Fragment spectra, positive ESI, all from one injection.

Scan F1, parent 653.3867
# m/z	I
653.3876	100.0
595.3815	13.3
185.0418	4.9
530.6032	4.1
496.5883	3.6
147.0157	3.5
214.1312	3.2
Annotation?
Ion C33H58NaO11+, likely [M+Na]+ of C33H58O11; structure open. This ion alone may not settle the call. Estimated probability 0.92. Elutes at 6.9 min.
Peak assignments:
- m/z 185.0418 C6H10NaO5+
- m/z 595.3815 C31H56NaO9+ (C2H2O2 lost)
- m/z 653.3876 C33H58NaO11+ precursor

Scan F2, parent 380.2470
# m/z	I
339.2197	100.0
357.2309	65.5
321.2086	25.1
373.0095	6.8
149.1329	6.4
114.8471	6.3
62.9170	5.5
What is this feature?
Not annotated. Elutes at 7.0 min.

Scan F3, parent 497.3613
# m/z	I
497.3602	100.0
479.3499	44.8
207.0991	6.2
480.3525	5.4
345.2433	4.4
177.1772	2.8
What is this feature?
Ion C30H50NaO4+, likely [M+Na]+ of C30H50O4; structure open. Estimated probability 0.97. Elutes at 7.6 min.
Possible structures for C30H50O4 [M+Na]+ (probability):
- 0.08 Isoiridogermanal, CC(C)=CCCC(C)=CCC(O)C(C)=CCCC1(C)C(CCCO)C(=C(C)C=O)CCC1(C)O
- 0.05 CC(C)=CCCC(C)=CC(O)CC(C)=CCCC1(C)C(CCCO)C(=C(C)C=O)CCC1(C)O
- 0.87 other
Peak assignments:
- m/z 207.0991 C10H16NaO3+
- m/z 345.2433 C22H33O3+ (C8H17NaO lost)
- m/z 479.3499 C30H48NaO3+ (H2O lost)
- m/z 497.3602 C30H50NaO4+ precursor

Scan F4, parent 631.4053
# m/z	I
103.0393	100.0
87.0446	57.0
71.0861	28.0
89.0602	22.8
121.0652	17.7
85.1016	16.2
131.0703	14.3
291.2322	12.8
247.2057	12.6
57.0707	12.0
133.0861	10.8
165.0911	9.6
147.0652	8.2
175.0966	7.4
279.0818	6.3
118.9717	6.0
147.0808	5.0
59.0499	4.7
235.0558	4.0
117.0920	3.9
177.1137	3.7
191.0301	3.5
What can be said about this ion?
Ion C33H59O11+, likely [M+H]+ of C33H58O11; structure open. Estimated probability 0.98. Elutes at 6.9 min.
Possible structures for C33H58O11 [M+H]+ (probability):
- 0.20 CCCCCCCCCc1ccc(OCCOCCOCCOCCOCCOCCOCCOCCOCC(=O)O)cc1 (in silico)
- 0.80 other
Peak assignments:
- m/z 57.0707 C4H9+
- m/z 59.0499 C3H7O+
- m/z 71.0861 C5H11+
- m/z 85.1016 C6H13+
- m/z 87.0446 C4H7O2+
- m/z 89.0602 C4H9O2+
- m/z 103.0393 C4H7O3+
- m/z 121.0652 C8H9O+
- m/z 131.0703 C6H11O3+
- m/z 133.0861 C6H13O3+
- m/z 147.0652 C6H11O4+
- m/z 147.0808 C10H11O+
- m/z 165.0911 C10H13O2+
- m/z 175.0966 C8H15O4+
- m/z 247.2057 C17H27O+
- m/z 291.2322 C19H31O2+

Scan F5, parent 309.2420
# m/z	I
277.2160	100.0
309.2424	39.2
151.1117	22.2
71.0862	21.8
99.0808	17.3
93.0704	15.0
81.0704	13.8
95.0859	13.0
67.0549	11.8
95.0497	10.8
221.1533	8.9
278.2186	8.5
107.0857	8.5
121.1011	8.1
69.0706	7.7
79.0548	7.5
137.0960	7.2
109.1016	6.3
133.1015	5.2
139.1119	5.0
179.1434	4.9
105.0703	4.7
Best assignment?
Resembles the [M+H]+ spectrum of FA 18:3;O (m/z 295.2268); the precursor differs by +CH2. Likely C19H32O3, observed as [M+H]+. Suggests one more CH2 (methylated form or homolog). Treat the relationship as a lead only. Elutes at 6.9 min.
Peak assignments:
- m/z 67.0549 C5H7+
- m/z 69.0706 C5H9+
- m/z 71.0862 C5H11+
- m/z 79.0548 C6H7+
- m/z 81.0704 C6H9+
- m/z 93.0704 C7H9+
- m/z 95.0497 C6H7O+
- m/z 95.0859 C7H11+
- m/z 99.0808 C6H11O+
- m/z 105.0703 C8H9+
- m/z 107.0857 C8H11+
- m/z 109.1016 C8H13+
- m/z 133.1015 C10H13+ (C9H20O3 lost)
- m/z 137.0960 C9H13O+ (C10H20O2 lost)
- m/z 139.1119 C9H15O+ (C10H18O2 lost)
- m/z 151.1117 C10H15O+ (C9H18O2 lost)
- m/z 179.1434 C12H19O+ (C7H14O2 lost)
- m/z 277.2160 C18H29O2+ (CH4O lost)
- m/z 309.2424 C19H33O3+ precursor

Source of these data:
Sample origin: Rattus norvegicus
MS platform: Q Exactive
Sample metadata: extract: methanol-water methanol-water (1:1); method: C18 reverse phase, positive mode, Q Exactive; sleep: ad libitum; time: time point 3; treatment: prebiotic diet (GOS and polydextrose); latitude and longitude as deposited: 42.06 N, 87.67 W; strain: Sprague Dawley; material: feces
Title: ONR Primary - Stool and Plasma
Repository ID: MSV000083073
